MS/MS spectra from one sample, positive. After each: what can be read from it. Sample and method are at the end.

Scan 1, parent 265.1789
81.070 565 C6H9+
93.070 451 C7H9+
95.086 446 C7H11+
105.070 368 C8H9+
107.085 422 C8H11+
109.101 370 C8H13+
131.086 405 C10H11+
145.101 455 C11H13+
151.075 999 C9H11O2+
165.055 597 C9H9O3+
187.148 397 C14H19+ (loss of C2H6O3)
229.159 388 C16H21O+ (loss of 2 H2O)
247.132 354
247.169 944 C16H23O2+ (loss of H2O)
Annotation?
Ion formula C16H25O3+; adduct and structure open. Elutes at 222 s.

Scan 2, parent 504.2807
81.070 137 C6H9+
95.086 226 C7H11+
121.101 133 C9H13+
131.086 121 C10H11+
133.101 178 C10H13+
145.101 229 C11H13+
147.117 131 C11H15+
149.096 124 C10H13O+
173.133 129 C13H17+
239.179 250 C18H23+
257.190 320 C18H25O+
275.200 999 C18H27O2+
276.204 127
293.210 419 C18H29O3+
What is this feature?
Likely formula C24H38O10 ([M+NH4]+, ion C24H42NO10+). Elutes at 239 s.

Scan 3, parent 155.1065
55.055 61 C4H7+
67.055 226 C5H7+ (loss of C4H8O2)
69.034 93 C4H5O+ (loss of C5H10O)
71.049 124 C4H7O+ (loss of C5H8O)
81.070 53 C6H9+ (loss of C3H6O2)
91.054 46 C7H7+ (loss of C2H8O2)
93.070 117 C7H9+ (loss of C2H6O2)
95.086 999 C7H11+ (loss of C2H4O2)
96.089 55
99.044 41 C5H7O2+ (loss of C4H8)
109.101 271 C8H13+ (loss of CH2O2)
113.964 54
119.086 71 C9H11+ (loss of 2 H2O)
137.096 98 C9H13O+ (loss of H2O)
Annotation?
Ion formula C9H15O2+; adduct and structure open. Another ion of the same compound would help confirm this. Elutes at 214 s.

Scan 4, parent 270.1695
67.055 490 C5H7+
79.054 950 C6H7+
81.070 577 C6H9+
87.044 675 C4H7O2+
93.070 927 C7H9+
105.070 460 C8H9+
121.101 502 C9H13+
133.101 717 C10H13+
147.117 431 C11H15+
171.117 502 C13H15+ (loss of CH9NO4)
199.111 451 C14H15O+ (loss of H9NO3)
217.122 999 C14H17O2+ (loss of 2 H2O + NH3)
233.117 478
253.195 624
Annotation?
Ion formula probably C14H24NO4+. Elutes at 231 s.

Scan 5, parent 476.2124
59.050 84 C3H7O+
81.070 88 C6H9+
95.086 84 C7H11+
105.070 563 C8H9+
112.076 192 C6H10NO+
133.065 999 C9H9O+
141.018 200 C6H5O4+
159.029 82 C6H7O5+
187.148 90 C14H19+
201.164 103 C15H21+
207.102 279 C12H15O3+
229.159 144 C16H21O+
247.169 351 C16H23O2+
265.179 125 C16H25O3+
What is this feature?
Ion formula probably C21H34NO11+. Elutes at 212 s.

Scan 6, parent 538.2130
81.070 86 C6H9+
85.028 150 C4H5O2+
95.086 51 C7H11+
113.023 58 C5H5O3+
123.117 140 C9H15+
131.034 75 C5H7O4+
141.018 999 C6H5O4+
151.112 67 C10H15O+
159.029 382 C6H7O5+
169.122 159 C10H17O2+
177.039 58 C6H9O6+
205.097 64
309.204 50
317.049 50
Which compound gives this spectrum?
Likely formula C22H32O14 ([M+NH4]+, ion C22H36NO14+). Elutes at 227 s.

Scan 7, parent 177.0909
67.055 104 C5H7+
79.054 61 C6H7+ (loss of C5H6O2)
91.054 324 C7H7+ (loss of C4H6O2)
93.070 82 C7H9+ (loss of C4H4O2)
105.070 85 C8H9+ (loss of C3H4O2)
121.101 59 C9H13+ (loss of C2O2)
130.065 60
131.086 999 C10H11+ (loss of CH2O2)
132.089 46
133.065 65 C9H9O+ (loss of C2H4O)
133.101 60 C10H13+ (loss of CO2)
149.096 71 C10H13O+ (loss of CO)
159.081 668 C11H11O+ (loss of H2O)
177.091 216 precursor
What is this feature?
Ion formula C11H13O2+; adduct and structure open. Elutes at 222 s.

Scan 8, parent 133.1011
55.055 28
67.055 18
77.013 69
79.054 26
86.018 25
89.002 17
90.055 16
91.054 387 C7H7+ (loss of C3H6)
92.057 17
98.007 16
105.070 999 C8H9+ (loss of C2H4)
106.073 58
131.086 42
133.101 831 precursor
Annotation?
Ion formula C10H13+; adduct and structure open. Possibly an in-source product of scan 2. Elutes at 239 s.

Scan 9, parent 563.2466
85.028 105 C4H5O2+
93.070 17
141.018 16
181.011 40 C6H6NaO5+
189.054 39
199.021 329 C6H8NaO6+
274.143 56
309.205 17
386.289 63
387.214 999 C21H32NaO5+
387.294 27
388.218 86
405.225 29
563.247 163 precursor
What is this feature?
Likely formula C27H40O11 ([M+Na]+, ion C27H40NaO11+). Elutes at 230 s.
Possible structures for C27H40O11 [M+Na]+ (probability): Tetrahydroaldosterone-3-glucuronide, CC12CCC(OC3OC(C(=O)O)C(O)C(O)C3O)CC1CCC1C2C2CC3(C(O)O2)C(C(=O)CO)CCC13, p=0.16 | CC12CCC(O)CC1CCC1C2C(=O)CC2(C)C1CCC2(O)C(=O)COC1OC(C(=O)O)C(O)C(O)C1O, p=0.12 | other, p=0.72

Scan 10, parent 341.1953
81.070 311 C6H9+
93.070 291 C7H9+
95.086 248 C7H11+
121.101 305 C9H13+
123.080 234 C8H11O+
139.112 252 C9H15O+
147.081 227 C10H11O+
223.148 224 C17H19+
241.159 296 C17H21O+
259.169 307 C17H23O2+ (loss of CH6O4)
269.154 572 C18H21O2+ (loss of H8O4)
287.164 912 C18H23O3+ (loss of 3 H2O)
305.174 999 C18H25O4+ (loss of 2 H2O)
323.184 230
What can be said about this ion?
Ion formula C18H29O6+; adduct and structure open. Elutes at 219 s.

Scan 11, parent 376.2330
81.070 144 C6H9+
95.086 161 C7H11+
107.085 156 C8H11+
139.075 225 C8H11O2+
167.107 999 C10H15O2+
241.159 180 C17H21O+
259.169 850 C17H23O2+
277.179 586 C17H25O3+ (loss of CH9NO4)
287.164 304 C18H23O3+ (loss of H11NO4)
295.190 617 C17H27O4+ (loss of CH7NO3)
296.125 168
305.174 459 C18H25O4+ (loss of H9NO3)
323.185 278 C18H27O5+ (loss of 2 H2O + NH3)
341.197 213 C18H29O6+ (loss of H2O + NH3)
Identity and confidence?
Likely formula C18H30O7 ([M+NH4]+, ion C18H34NO7+). Elutes at 234 s.

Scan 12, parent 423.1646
133.101 66 C10H13+
141.018 42 C6H5O4+
151.075 999 C9H11O2+
152.079 51
175.112 30
193.122 105 C12H17O2+
194.126 31
203.107 50 C13H15O2+
205.122 39
229.122 96 C15H17O2+
229.144 100 C12H21O4+
245.117 46 C15H17O3+
247.133 260 C15H19O3+
291.086 49 C15H15O6+
Annotation?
Ion formula C21H27O9+; adduct and structure open. Elutes at 215 s.

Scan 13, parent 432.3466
81.070 133 C6H9+
91.054 98 C7H7+
95.086 153 C7H11+
113.096 193 C7H13O+
119.085 109 C9H11+
133.101 151 C10H13+
141.018 103
147.117 100 C11H15+
161.132 185 C12H17+
175.148 125 C13H19+
203.144 110 C14H19O+
221.119 98
221.154 254 C14H21O2+
432.347 999 precursor
Best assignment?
Ion formula C27H46NO3+; adduct and structure open. Elutes at 221 s.

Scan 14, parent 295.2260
67.055 632 C5H7+
81.070 782 C6H9+
93.070 763 C7H9+
95.086 910 C7H11+
107.086 707 C8H11+
109.101 516 C8H13+
119.086 573 C9H11+
121.101 999 C9H13+
131.086 766 C10H11+
133.101 551 C10H13+
135.117 543 C10H15+
149.096 993 C10H13O+
167.107 498 C10H15O2+
277.215 895 C18H29O2+ (loss of H2O)
What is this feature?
Ion formula C18H31O3+; adduct and structure open. Elutes at 236 s.

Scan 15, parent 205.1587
93.070 161 C7H9+
114.128 423
115.131 198
116.134 155
117.070 150 C9H9+ (loss of C5H12O)
121.101 206 C9H13+ (loss of C5H8O)
131.086 240 C10H11+ (loss of C4H10O)
135.080 146 C9H11O+ (loss of C5H10)
145.101 281 C11H13+ (loss of C3H8O)
149.096 156 C10H13O+ (loss of C4H8)
159.117 249 C12H15+ (loss of C2H6O)
187.112 166
187.148 442 C14H19+ (loss of H2O)
205.159 999 precursor
Annotation?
Ion formula C14H21O+; adduct and structure open. Elutes at 228 s.

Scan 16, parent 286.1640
85.029 416 C4H5O2+
121.065 230 C8H9O+
131.085 254 C10H11+
145.101 313 C11H13+
149.060 187 C9H9O2+
169.101 258 C13H13+
173.096 425 C12H13O+
187.112 594 C13H15O+ (loss of CH9NO4)
189.127 289 C13H17O+ (loss of CH7NO4)
191.107 550 C12H15O2+ (loss of C2H9NO3)
205.122 308 C13H17O2+ (loss of CH7NO3)
215.107 765 C14H15O2+ (loss of H9NO3)
233.117 999 C14H17O3+ (loss of 2 H2O + NH3)
251.128 434 C14H19O4+ (loss of H2O + NH3)
Identity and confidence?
Likely formula C14H20O5 ([M+NH4]+, ion C14H24NO5+). Elutes at 238 s.

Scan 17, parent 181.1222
56.965 225
67.055 394 C5H7+
79.054 290 C6H7+
81.070 259 C6H9+
93.070 419 C7H9+ (loss of C4H8O2)
105.034 500
107.086 249 C8H11+ (loss of C3H6O2)
114.128 205
119.085 182 C9H11+ (loss of C2H6O2)
121.101 578 C9H13+ (loss of C2H4O2)
135.117 999 C10H15+ (loss of CH2O2)
145.101 163 C11H13+ (loss of 2 H2O)
163.112 293 C11H15O+ (loss of H2O)
181.122 252 precursor
Identity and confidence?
Ion formula C11H17O2+; adduct and structure open. Elutes at 228 s.

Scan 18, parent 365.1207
67.055 397 C5H7+
81.070 999 C6H9+
85.029 985 C4H5O2+
93.070 453 C7H9+
95.086 536 C7H11+
107.085 450 C8H11+
110.071 359
119.086 336 C9H11+
123.117 679 C9H15+
131.085 367 C10H11+
135.116 343 C10H15+
189.089 536 C10H14NaO2+
199.021 902 C6H8NaO6+
329.211 358
Best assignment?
Likely formula C16H22O8 ([M+Na]+, ion C16H22NaO8+). Elutes at 227 s.

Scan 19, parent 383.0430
135.117 65
137.060 33
153.018 795 C7H5O4+
153.127 140
154.022 36
163.039 62 C9H7O3+
171.029 390 C7H7O5+
171.138 135
177.055 892 C10H9O3+
178.058 53
179.034 174 C9H7O4+
303.086 999 C16H15O6+ (loss of SO3)
304.089 105
383.044 132 precursor
Which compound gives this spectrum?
Likely formula C16H14O9S ([M+H]+, ion C16H15O9S+). Elutes at 218 s.
Possible structures for C16H14O9S [M+H]+ (probability): hesperetin 3'-O-sulfate, COc1ccc(C2CC(=O)c3c(O)cc(O)cc3O2)cc1OS(=O)(=O)O, p=0.08 | Hesperetin 5-sulfate, COc1ccc(C2CC(=O)c3c(cc(O)cc3OS(=O)(=O)O)O2)cc1O, p=0.03 | COc1ccc(C=CC(=O)c2c(O)cc(O)cc2O)cc1OS(=O)(=O)O, p=0.03 | other, p=0.86

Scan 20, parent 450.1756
86.096 121 C5H12N+
112.076 45 C6H10NO+
123.044 59 C7H7O2+
147.044 35
152.107 58 C9H14NO+
161.060 47 C10H9O2+
161.132 39
189.055 621 C11H9O3+
203.143 97 C14H19O+
221.154 110 C14H21O2+
239.164 55 C14H23O3+
274.143 999 C16H20NO3+
275.146 76
450.176 304 precursor
Best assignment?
Likely formula C22H27NO9 ([M+H]+, ion C22H28NO9+). Elutes at 211 s.
Possible structures for C22H27NO9 [M+H]+ (probability): O=C(O)C1OC(Oc2cc(C=CC=CC(=O)N3CCCCC3)ccc2O)C(O)C(O)C1O, p=0.19 | O=C(O)C1OC(Oc2ccc(C=CC=CC(=O)N3CCCCC3)cc2O)C(O)C(O)C1O (in silico), p=0.07 | other, p=0.74

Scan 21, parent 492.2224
105.070 339 C8H9+
133.065 435 C9H9O+
157.101 344 C12H13+
171.117 870 C13H15+
175.112 395 C12H15O+
189.127 615 C13H17O+
199.112 480 C14H15O+
217.123 999 C14H17O2+
235.133 545 C14H19O3+
245.154 774 C16H21O2+
263.164 487 C16H23O3+
313.147 433 C22H19NO+•
408.183 392
474.215 727
Identity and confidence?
Ion formula probably C25H34NO9+. Elutes at 212 s.

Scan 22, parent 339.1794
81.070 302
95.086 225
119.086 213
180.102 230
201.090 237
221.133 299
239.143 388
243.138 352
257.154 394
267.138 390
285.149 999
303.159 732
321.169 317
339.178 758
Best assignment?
No annotation. Elutes at 227 s.

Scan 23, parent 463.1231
85.029 18
133.065 13
135.080 18
153.018 267 C7H5O4+
161.060 241 C10H9O2+
162.063 13
171.029 85 C7H7O5+
179.034 11
287.091 999 C16H15O5+
288.094 81
Best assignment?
Ion formula C22H23O11+; adduct and structure open. Class: Flavonoids. Elutes at 240 s.

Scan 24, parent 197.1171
55.018 179 C3H3O+
67.055 511 C5H7+
69.070 182 C5H9+
81.070 581 C6H9+
91.054 376 C7H7+
93.070 224 C7H9+
95.086 205 C7H11+
105.070 537 C8H9+ (loss of C3H8O3)
107.086 511 C8H11+ (loss of C3H6O3)
109.101 999 C8H13+ (loss of C3H4O3)
133.101 839 C10H13+ (loss of CH2O2 + H2O)
137.133 209
151.112 178 C10H15O+ (loss of CH2O2)
161.133 202
Best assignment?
Ion formula C11H17O3+; adduct and structure open. Elutes at 239 s.

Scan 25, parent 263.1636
81.070 341 C6H9+
93.070 273 C7H9+
95.086 328 C7H11+
105.070 354 C8H9+
107.086 231 C8H11+
119.086 267 C9H11+
133.101 238 C10H13+
147.081 317 C10H11O+
161.096 243 C11H13O+
185.133 369 C14H17+ (loss of C2H6O3)
217.158 247 C15H21O+ (loss of CH2O2)
227.143 369 C16H19O+ (loss of 2 H2O)
245.154 999 C16H21O2+ (loss of H2O)
263.164 711 precursor
What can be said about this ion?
Ion formula C16H23O3+; adduct and structure open. Elutes at 238 s.

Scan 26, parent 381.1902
59.050 266 C3H7O+
81.070 339 C6H9+
85.028 685 C4H5O2+
93.070 235 C7H9+
95.086 257 C7H11+
107.086 195 C8H11+
119.085 191 C9H11+
121.101 214 C9H13+
141.018 203 C6H5O4+
149.023 999 C8H5O3+
161.133 178 C12H17+
187.148 178 C14H19+
205.158 232 C14H21O+
381.187 398 precursor
What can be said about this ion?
Ion formula probably C20H29O7+. Another ion of the same compound would help confirm this. Elutes at 228 s.

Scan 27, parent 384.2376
60.081 219 C3H10N+
81.070 149 C6H9+
85.028 999 C4H5O2+
93.070 93 C7H9+
95.085 138 C7H11+
107.085 73 C8H11+
109.101 70 C8H13+
121.101 66 C9H13+
135.117 74 C10H15+
149.133 104 C11H17+
159.117 89 C12H15+
177.127 63 C12H17O+
279.158 77 C16H23O4+
384.239 379 precursor
Identity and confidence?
Lipid: CAR 13:3;O2 (C20H33NO6, [M+H]+). Elutes at 234 s.

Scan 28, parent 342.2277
60.081 144 C3H10N+
69.070 123 C5H9+
79.054 64 C6H7+
81.070 68 C6H9+
83.049 62 C5H7O+
85.028 299 C4H5O2+
93.070 90 C7H9+
95.086 81 C7H11+
121.101 114 C9H13+
139.112 999 C9H15O+
145.050 64 C6H9O4+
155.070 69 C8H11O3+
289.179 74 C18H25O3+ (loss of 2 H2O + NH3)
342.228 728 precursor
Identity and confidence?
Ion formula C18H32NO5+; adduct and structure open. Class: Fatty Acyls. Elutes at 232 s.

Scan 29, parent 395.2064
81.070 248 C6H9+
95.086 312 C7H11+
105.070 247 C8H9+
107.086 269 C8H11+
109.101 211 C8H13+
119.086 194 C9H11+
121.101 226 C9H13+
145.101 361 C11H13+
159.117 276 C12H15+
173.132 188 C13H17+
201.164 999 C15H21+
219.175 399 C15H23O+
331.188 268
395.201 195
Annotation?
Ion formula probably C21H31O7+. Elutes at 238 s.

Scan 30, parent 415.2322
81.070 966 C6H9+
93.070 775 C7H9+
95.086 978 C7H11+
107.086 834 C8H11+
109.101 769 C8H13+
119.085 795 C9H11+
123.117 795 C9H15+
135.117 999 C10H15+
149.132 941 C11H17+
161.132 645 C12H17+
203.179 822 C15H23+
221.154 542 C14H21O2+
221.190 893 C15H25O+
239.164 585 C14H23O3+
What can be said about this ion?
Ion formula C21H35O8+; adduct and structure open. Elutes at 223 s.

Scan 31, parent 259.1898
67.055 343 C5H7+
71.086 808 C5H11+
81.070 414 C6H9+
85.101 819 C6H13+
93.070 499 C7H9+
95.085 610 C7H11+
99.080 820 C6H11O+
107.085 447 C8H11+
113.096 985 C7H13O+
121.101 567 C9H13+
139.112 999
163.148 384 C12H19+ (loss of C2H8O4)
205.159 590 C14H21O+ (loss of 3 H2O)
223.169 649 C14H23O2+ (loss of 2 H2O)
What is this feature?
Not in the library, but it fragments like FA 18:1;O2 offset by -56.0626 = -C4H8. 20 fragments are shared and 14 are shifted. Formula C14H26O4, [M+H]+. The scaffold is a hypothesis. Elutes at 225 s.

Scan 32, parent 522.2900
81.070 163 C6H9+
107.085 165 C8H11+
109.101 398 C8H13+
121.101 154 C9H13+
131.086 126 C10H11+
133.101 146 C10H13+
145.101 138 C11H13+
185.117 187 C10H17O3+
257.190 173 C18H25O+
275.200 999 C18H27O2+
293.211 710 C18H29O3+
311.222 159 C18H31O4+
345.206 299 C21H29O4+
346.209 141
What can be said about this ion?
Likely formula C24H40O11 ([M+NH4]+, ion C24H44NO11+). Class: Fatty Acyls. Elutes at 226 s.

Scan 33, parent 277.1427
67.055 273 C5H7+
81.070 351 C6H9+
93.070 371 C7H9+
95.086 437 C7H11+
107.086 337 C8H11+
121.101 438 C9H13+
135.117 270 C10H15+
149.096 393 C10H13O+
175.075 305 C11H11O2+
213.128 317 C15H17O+ (loss of CH2O2 + H2O)
231.138 714 C15H19O2+ (loss of CH2O2)
241.122 567 C16H17O2+ (loss of 2 H2O)
259.132 984 C16H19O3+ (loss of H2O)
277.143 999 precursor
Which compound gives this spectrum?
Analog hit: 12,15-dihydroxy-7-methyl-8-oxabicyclo[11.3.0]hexadeca-2,10-dien-9-one | CC1CCCC=CC2CC(O)CC2C(O)C=CC(=O)O1 | [M+H-H2O]+ | delta +13.9793 | +O -H2. (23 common, 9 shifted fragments) That gives C16H21O4+. The link is tentative. Elutes at 237 s.

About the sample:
Sample origin: Homo sapiens
Instrument: Q Exactive
Study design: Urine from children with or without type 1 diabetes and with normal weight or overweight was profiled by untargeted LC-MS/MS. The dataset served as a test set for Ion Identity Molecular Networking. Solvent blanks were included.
Material: urine
Method: C18 RP-UHPLC, positive mode, Q Exactive
Title: IIN - Seed Urine Data
